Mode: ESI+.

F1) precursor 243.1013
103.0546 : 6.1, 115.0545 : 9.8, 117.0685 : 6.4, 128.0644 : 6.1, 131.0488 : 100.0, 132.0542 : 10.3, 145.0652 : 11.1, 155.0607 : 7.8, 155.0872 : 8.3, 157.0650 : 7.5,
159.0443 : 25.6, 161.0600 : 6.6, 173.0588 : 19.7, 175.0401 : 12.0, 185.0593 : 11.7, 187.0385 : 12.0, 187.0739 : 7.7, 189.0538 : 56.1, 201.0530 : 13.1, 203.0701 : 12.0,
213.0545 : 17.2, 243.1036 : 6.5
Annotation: The ion is C15H15O3+. Class: Coumarins and derivatives. Eluted at 413 s.
Peak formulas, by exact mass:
103.0546 C8H7+
115.0545 C9H7+
131.0488 C9H7O+
145.0652 C10H9O+ loss of C5H6O2
157.0650 C11H9O+ loss of C4H6O2
159.0443 C10H7O2+ loss of C5H8O
161.0600 C10H9O2+ loss of C5H6O
173.0588 C11H9O2+ loss of C4H6O
185.0593 C12H9O2+ loss of C3H6O
187.0385 C11H7O3+ loss of C4H8
189.0538 C11H9O3+ loss of C4H6
203.0701 C12H11O3+ loss of C3H4
213.0545 C13H9O3+ loss of C2H6
243.1036 precursor

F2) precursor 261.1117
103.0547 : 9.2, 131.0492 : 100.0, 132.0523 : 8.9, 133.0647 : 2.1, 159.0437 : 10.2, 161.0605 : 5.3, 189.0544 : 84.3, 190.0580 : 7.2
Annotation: The ion is C15H17O4+. Eluted at 427 s.
Peak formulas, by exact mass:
103.0547 C8H7+
131.0492 C9H7O+
159.0437 C10H7O2+
161.0605 C10H9O2+
189.0544 C11H9O3+ loss of C4H8O

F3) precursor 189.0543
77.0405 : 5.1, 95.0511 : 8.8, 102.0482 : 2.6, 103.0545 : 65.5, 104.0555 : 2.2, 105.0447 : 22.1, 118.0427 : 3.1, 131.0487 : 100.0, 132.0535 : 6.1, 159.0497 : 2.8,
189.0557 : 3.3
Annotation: The ion is C11H9O3+. Possibly formed in the source. Eluted at 428 s.
Peak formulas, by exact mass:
103.0545 C8H7+ loss of C3H2O3
131.0487 C9H7O+ loss of C2H2O2
189.0557 precursor

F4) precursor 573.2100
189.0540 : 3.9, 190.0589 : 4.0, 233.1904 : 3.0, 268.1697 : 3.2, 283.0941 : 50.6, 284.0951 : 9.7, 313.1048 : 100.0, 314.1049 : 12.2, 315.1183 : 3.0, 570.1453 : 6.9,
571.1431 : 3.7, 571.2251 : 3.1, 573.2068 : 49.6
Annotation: C31H34NaO9+; most likely C31H34O9 as [M+Na]+. No structure assigned. Eluted at 435 s.
Peak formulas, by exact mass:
283.0941 C15H16NaO4+
313.1048 C16H18NaO5+
573.2068 precursor

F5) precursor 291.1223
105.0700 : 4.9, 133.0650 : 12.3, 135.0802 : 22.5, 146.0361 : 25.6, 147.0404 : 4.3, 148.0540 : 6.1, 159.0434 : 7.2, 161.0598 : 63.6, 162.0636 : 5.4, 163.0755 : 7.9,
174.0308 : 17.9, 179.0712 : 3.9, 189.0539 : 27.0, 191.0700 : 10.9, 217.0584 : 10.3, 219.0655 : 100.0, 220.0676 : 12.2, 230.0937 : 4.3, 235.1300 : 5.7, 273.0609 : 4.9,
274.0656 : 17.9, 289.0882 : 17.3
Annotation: C16H19O5+; most likely C16H18O5 as [M+H]+. No structure assigned. Eluted at 331 s.
Peak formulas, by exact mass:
105.0700 C8H9+
133.0650 C9H9O+
135.0802 C9H11O+
146.0361 C9H6O2+•
159.0434 C10H7O2+
161.0598 C10H9O2+
163.0755 C10H11O2+
174.0308 C10H6O3+•
189.0539 C11H9O3+
191.0700 C11H11O3+
219.0655 C12H11O4+ loss of C4H8O

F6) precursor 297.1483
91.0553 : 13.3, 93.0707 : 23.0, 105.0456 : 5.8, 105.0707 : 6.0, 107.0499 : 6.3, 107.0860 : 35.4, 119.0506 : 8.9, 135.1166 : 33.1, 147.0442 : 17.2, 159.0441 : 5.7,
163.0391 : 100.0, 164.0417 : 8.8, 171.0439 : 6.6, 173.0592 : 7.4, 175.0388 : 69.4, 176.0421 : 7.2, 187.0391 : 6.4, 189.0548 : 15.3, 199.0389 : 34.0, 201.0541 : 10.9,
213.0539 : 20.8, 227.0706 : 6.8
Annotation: The ion is C19H21O3+. Eluted at 384 s.
Peak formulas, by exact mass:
93.0707 C7H9+
105.0707 C8H9+
107.0499 C7H7O+
107.0860 C8H11+
135.1166 C10H15+
147.0442 C9H7O2+
159.0441 C10H7O2+
163.0391 C9H7O3+
171.0439 C11H7O2+
173.0592 C11H9O2+
175.0388 C10H7O3+
187.0391 C11H7O3+
189.0548 C11H9O3+
199.0389 C12H7O3+ loss of C7H14
201.0541 C12H9O3+ loss of C7H12
213.0539 C13H9O3+ loss of C6H12
227.0706 C14H11O3+ loss of C5H10

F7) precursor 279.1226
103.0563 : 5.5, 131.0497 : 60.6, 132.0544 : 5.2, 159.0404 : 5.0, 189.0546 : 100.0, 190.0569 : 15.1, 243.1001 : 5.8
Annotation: [M+H]+ of Meranzin (C15H18O5); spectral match. COc1ccc2ccc(=O)oc2c1CC(O)C(C)(C)O. Eluted at 375 s.
Peak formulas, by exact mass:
131.0497 C9H7O+
189.0546 C11H9O3+ from *Cc1c(OC)ccc2ccc(=O)oc12

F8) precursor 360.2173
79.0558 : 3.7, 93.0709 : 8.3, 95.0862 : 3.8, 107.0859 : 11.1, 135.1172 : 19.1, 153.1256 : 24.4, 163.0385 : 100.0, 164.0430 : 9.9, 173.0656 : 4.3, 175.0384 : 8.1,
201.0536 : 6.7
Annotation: C21H30NO4+; most likely C21H26O4 as [M+NH4]+. No structure assigned. Eluted at 386 s.
Structure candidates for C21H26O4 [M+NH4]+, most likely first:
CCOC(C)(C)C=CCC(C)=CCOc1ccc2ccc(=O)oc2c1 (in silico) 0.14
something else 0.86
Peak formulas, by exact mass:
93.0709 C7H9+
107.0859 C8H11+
135.1172 C10H15+
163.0385 C9H7O3+
175.0384 C10H7O3+

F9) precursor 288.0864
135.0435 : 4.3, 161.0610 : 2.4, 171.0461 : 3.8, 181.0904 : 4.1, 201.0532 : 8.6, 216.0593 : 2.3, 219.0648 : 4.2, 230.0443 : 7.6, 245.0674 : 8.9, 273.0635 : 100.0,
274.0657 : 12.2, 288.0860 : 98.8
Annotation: C15H14NO5+; most likely C15H13NO5 as [M+H]+. No structure assigned. Eluted at 354 s.
Peak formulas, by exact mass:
135.0435 C8H7O2+
219.0648 C12H11O4+ loss of C3H3NO
230.0443 C12H8NO4+ loss of C3H6O
273.0635 C14H11NO5+•
288.0860 precursor

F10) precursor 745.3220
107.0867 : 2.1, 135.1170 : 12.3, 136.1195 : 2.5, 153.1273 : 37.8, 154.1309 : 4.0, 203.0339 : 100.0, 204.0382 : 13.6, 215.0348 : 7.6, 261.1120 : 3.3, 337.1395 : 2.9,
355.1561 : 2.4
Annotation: The ion is C42H49O12+. Eluted at 336 s.
Structure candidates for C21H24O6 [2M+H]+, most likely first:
6',7'-Dihydroxybergamottin, CC(=CCOc1c2ccoc2cc2oc(=O)ccc12)CCC(O)C(C)(C)O 0.30
CC(=CCOc1c2occc2cc2ccc(=O)oc12)CCC(O)C(C)(C)O 0.28
something else 0.42
Peak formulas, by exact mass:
135.1170 C10H15+
153.1273 C10H17O+
203.0339 C11H7O4+
215.0348 C12H7O4+

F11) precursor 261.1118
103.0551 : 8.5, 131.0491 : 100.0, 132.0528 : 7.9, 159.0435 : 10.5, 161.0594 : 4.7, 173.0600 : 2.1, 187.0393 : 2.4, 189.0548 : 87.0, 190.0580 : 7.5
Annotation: The ion is C15H17O4+. Class: Coumarins and derivatives. Eluted at 431 s.
Peak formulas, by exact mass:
103.0551 C8H7+
131.0491 C9H7O+
159.0435 C10H7O2+
161.0594 C10H9O2+
189.0548 C11H9O3+ loss of C4H8O

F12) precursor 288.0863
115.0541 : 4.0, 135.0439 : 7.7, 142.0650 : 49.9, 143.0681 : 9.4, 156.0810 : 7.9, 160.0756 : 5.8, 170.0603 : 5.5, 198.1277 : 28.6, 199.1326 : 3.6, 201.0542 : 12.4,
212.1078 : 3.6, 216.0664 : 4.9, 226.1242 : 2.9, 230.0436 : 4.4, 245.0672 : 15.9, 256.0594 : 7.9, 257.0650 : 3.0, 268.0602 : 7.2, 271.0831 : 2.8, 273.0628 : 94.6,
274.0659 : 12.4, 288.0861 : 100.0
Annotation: C15H14NO5+; most likely C15H13NO5 as [M+H]+. No structure assigned. Eluted at 372 s.
Peak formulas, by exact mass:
115.0541 C9H7+
135.0439 C8H7O2+
142.0650 C10H8N+
156.0810 C11H10N+
160.0756 C10H10NO+
170.0603 C11H8NO+
201.0542 C12H9O3+ loss of C3H5NO2
216.0664 C12H10NO3+ loss of C3H4O2
273.0628 C14H11NO5+•
288.0861 precursor

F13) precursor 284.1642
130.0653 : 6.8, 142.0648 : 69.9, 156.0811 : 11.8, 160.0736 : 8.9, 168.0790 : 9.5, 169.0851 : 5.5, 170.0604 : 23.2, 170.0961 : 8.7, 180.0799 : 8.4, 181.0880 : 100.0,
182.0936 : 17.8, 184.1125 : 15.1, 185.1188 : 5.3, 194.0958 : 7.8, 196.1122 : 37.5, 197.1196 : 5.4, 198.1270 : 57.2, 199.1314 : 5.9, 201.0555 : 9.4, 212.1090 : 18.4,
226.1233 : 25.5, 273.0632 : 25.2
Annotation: The ion is C18H22NO2+. This ion alone may not settle the call. Eluted at 370 s.
Peak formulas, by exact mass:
130.0653 C9H8N+
142.0648 C10H8N+
156.0811 C11H10N+
170.0604 C11H8NO+
170.0961 C12H12N+
180.0799 C13H10N+
181.0880 C13H11N+•
184.1125 C13H14N+
194.0958 C14H12N+ loss of C4H10O2
196.1122 C14H14N+ loss of C4H8O2
198.1270 C14H16N+ loss of C4H6O2
226.1233 C15H16NO+ loss of C3H6O

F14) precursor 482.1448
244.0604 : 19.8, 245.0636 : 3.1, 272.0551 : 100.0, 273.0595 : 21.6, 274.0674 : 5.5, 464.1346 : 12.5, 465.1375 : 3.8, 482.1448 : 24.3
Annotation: The ion is C25H24NO9+. Eluted at 342 s.
Peak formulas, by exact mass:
244.0604 C13H10NO4+
272.0551 C14H10NO5+
464.1346 C25H22NO8+ loss of H2O
482.1448 precursor

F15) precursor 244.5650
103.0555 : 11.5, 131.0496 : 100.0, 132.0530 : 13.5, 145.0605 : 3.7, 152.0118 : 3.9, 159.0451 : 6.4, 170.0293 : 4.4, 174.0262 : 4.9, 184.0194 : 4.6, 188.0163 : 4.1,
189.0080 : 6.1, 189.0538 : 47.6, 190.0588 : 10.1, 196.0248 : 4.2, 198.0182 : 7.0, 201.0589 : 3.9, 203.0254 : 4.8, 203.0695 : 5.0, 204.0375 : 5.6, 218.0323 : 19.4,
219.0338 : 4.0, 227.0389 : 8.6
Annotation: No confident match or formula. Eluted at 364 s.

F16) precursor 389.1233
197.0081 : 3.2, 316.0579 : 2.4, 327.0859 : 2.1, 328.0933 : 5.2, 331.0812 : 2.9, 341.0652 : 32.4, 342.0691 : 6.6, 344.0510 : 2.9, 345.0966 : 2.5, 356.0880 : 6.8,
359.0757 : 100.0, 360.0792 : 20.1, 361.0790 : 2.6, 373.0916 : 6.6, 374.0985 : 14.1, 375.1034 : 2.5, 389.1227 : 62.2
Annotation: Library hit: 5-Demethylnobiletin; C20H20O8; [M+H]+; COc1ccc(-c2cc(=O)c3c(O)c(OC)c(OC)c(OC)c3o2)cc1OC. Eluted at 377 s.
Peak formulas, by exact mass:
197.0081 C8H5O6+
327.0859 C18H15O6+ loss of C2H6O2
331.0812 C17H15O7+ loss of C3H6O
341.0652 C18H13O7+ loss of C2H8O
345.0966 C18H17O7+ loss of C2H4O
359.0757 C18H15O8+ loss of C2H6
373.0916 C19H17O8+ loss of CH4
374.0985 C19H18O8+•
389.1227 precursor

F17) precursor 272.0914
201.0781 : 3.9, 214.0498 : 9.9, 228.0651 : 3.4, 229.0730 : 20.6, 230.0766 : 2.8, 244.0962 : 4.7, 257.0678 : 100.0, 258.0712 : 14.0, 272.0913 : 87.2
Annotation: C15H14NO4+; most likely C15H13NO4 as [M+H]+. No structure assigned. Eluted at 337 s.
Structure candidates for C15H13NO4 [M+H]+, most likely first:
6,8-dimethoxy-3-methyl-9H-carbazole-1,4-dione, COc1cc(OC)c2[nH]c3c(c2c1)C(=O)C(C)=CC3=O 0.10
5,7-dimethoxy-3-methyl-9H-carbazole-1,4-dione, COc1cc(OC)c2c3c([nH]c2c1)C(=O)C=C(C)C3=O 0.07
3,6-dimethoxy-2-methyl-9H-carbazole-1,4-dione, COC1=C(C)C(=O)c2[nH]c3ccc(OC)cc3c2C1=O 0.04
8-hydroxy-3,7-dimethoxy-4-methylindeno[1,2-b]pyridin-5-one, COc1cc2c(cc1O)-c1ncc(OC)c(C)c1C2=O 0.03
something else 0.76
Peak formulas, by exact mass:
214.0498 C12H8NO3+ loss of C3H6O
229.0730 C13H11NO3+•
244.0962 C14H14NO3+ loss of CO
257.0678 C14H11NO4+•
272.0913 precursor

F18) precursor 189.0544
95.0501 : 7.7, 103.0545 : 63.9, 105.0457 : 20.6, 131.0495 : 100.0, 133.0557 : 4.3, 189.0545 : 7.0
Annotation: The ion is C11H9O3+. Eluted at 430 s.
Structure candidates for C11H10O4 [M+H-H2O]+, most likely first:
8-(hydroxymethyl)-7-methoxy-2H-chromen-2-one, COc1ccc2ccc(=O)oc2c1CO 0.11
something else 0.89
Peak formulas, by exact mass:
103.0545 C8H7+ loss of C3H2O3
131.0495 C9H7O+ loss of C2H2O2
189.0545 precursor

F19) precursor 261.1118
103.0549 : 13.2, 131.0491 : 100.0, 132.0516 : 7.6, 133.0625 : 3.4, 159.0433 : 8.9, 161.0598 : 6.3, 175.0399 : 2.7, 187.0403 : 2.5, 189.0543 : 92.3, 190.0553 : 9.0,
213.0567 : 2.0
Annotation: The ion is C15H17O4+. Eluted at 415 s.
Peak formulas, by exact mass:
103.0549 C8H7+
131.0491 C9H7O+
159.0433 C10H7O2+
161.0598 C10H9O2+
189.0543 C11H9O3+ loss of C4H8O

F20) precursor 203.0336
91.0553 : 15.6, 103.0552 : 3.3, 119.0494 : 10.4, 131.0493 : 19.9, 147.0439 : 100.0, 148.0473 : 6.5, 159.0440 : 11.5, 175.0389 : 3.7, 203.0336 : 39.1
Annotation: The ion is C11H7O4+. Class: Coumarins and derivatives. Eluted at 403 s.
Peak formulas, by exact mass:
119.0494 C8H7O+ loss of C3O3
131.0493 C9H7O+ loss of C2O3
147.0439 C9H7O2+ loss of C2O2
159.0440 C10H7O2+ loss of CO2
203.0336 precursor

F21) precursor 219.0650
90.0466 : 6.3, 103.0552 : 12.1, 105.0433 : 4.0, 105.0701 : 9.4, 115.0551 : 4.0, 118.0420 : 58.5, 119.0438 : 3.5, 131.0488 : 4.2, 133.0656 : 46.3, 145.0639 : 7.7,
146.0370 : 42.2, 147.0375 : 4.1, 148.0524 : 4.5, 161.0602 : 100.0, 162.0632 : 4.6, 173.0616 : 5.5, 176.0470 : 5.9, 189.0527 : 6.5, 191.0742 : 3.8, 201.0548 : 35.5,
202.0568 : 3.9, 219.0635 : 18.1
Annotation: The ion is C12H11O4+. Eluted at 340 s.
Structure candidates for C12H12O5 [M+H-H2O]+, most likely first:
Murrayacarpin B, COc1cc(OC)c2ccc(=O)oc2c1CO 0.06
COc1cc(C=C(C)C(=O)O)cc2c1OCO2 0.05
something else 0.89
Peak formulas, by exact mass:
103.0552 C8H7+
105.0701 C8H9+
118.0420 C8H6O+•
131.0488 C9H7O+ loss of C3H4O3
133.0656 C9H9O+ loss of C3H2O3
145.0639 C10H9O+ loss of C2H2O3
146.0370 C9H6O2+•
161.0602 C10H9O2+ loss of C2H2O2
201.0548 C12H9O3+ loss of H2O
219.0635 precursor

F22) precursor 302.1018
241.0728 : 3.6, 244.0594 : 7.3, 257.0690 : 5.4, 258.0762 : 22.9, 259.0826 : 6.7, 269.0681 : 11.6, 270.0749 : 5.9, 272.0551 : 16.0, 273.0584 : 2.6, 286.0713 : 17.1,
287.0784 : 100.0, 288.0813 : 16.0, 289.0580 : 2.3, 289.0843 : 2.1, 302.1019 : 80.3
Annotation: C16H16NO5+; most likely C16H15NO5 as [M+H]+. No structure assigned. Eluted at 348 s.
Structure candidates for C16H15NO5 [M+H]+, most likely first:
Citpressine I, COc1cc(O)c2c(=O)c3ccc(O)c(OC)c3n(C)c2c1 0.32
grandisine I, COc1cc(O)c2c(=O)c3ccc(OC)c(O)c3n(C)c2c1 0.09
something else 0.59
Peak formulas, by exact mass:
258.0762 C14H12NO4+ loss of C2H4O
269.0681 C15H11NO4+•
272.0551 C14H10NO5+ loss of C2H6
286.0713 C15H12NO5+ loss of CH4
287.0784 C15H13NO5+•
302.1019 precursor

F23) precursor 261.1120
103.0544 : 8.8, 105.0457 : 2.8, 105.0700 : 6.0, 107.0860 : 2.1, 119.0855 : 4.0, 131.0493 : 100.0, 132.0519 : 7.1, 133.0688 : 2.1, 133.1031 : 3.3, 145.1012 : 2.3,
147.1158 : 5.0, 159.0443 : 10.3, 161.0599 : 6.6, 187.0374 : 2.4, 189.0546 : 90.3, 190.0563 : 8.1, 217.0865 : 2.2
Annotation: The ion is C15H17O4+. Class: Coumarins and derivatives. Eluted at 413 s.
Peak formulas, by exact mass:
103.0544 C8H7+
105.0700 C8H9+
119.0855 C9H11+
131.0493 C9H7O+
159.0443 C10H7O2+
161.0599 C10H9O2+
189.0546 C11H9O3+ loss of C4H8O

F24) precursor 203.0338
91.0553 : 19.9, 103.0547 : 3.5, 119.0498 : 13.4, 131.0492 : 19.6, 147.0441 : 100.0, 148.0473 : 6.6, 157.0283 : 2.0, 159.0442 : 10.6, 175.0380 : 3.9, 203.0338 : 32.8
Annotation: The ion is C11H7O4+. Class: Coumarins and derivatives. Eluted at 335 s.
Peak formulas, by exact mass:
119.0498 C8H7O+ loss of C3O3
131.0492 C9H7O+ loss of C2O3
147.0441 C9H7O2+ loss of C2O2
159.0442 C10H7O2+ loss of CO2
203.0338 precursor

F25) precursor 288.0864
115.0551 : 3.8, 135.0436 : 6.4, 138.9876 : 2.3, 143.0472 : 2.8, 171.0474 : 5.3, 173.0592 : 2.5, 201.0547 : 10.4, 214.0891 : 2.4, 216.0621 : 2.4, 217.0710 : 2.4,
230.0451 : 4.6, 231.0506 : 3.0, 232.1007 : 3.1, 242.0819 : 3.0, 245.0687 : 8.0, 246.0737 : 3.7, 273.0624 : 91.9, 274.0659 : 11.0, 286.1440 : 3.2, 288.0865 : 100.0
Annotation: C15H14NO5+; most likely C15H13NO5 as [M+H]+. No structure assigned. Eluted at 398 s.
Peak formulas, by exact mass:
115.0551 C9H7+
135.0436 C8H7O2+
201.0547 C12H9O3+ loss of C3H5NO2
230.0451 C12H8NO4+ loss of C3H6O
273.0624 C14H11NO5+•
288.0865 precursor

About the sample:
Source given for the study: food metagenome
Mass spectrometer: maXis
Run details: method: dilution 5x; extract: ethanol; material: polluted orange outer skin, washed (unexposed to air)
Study: GFOP - Food - Plate16 fruit/veg
Keywords: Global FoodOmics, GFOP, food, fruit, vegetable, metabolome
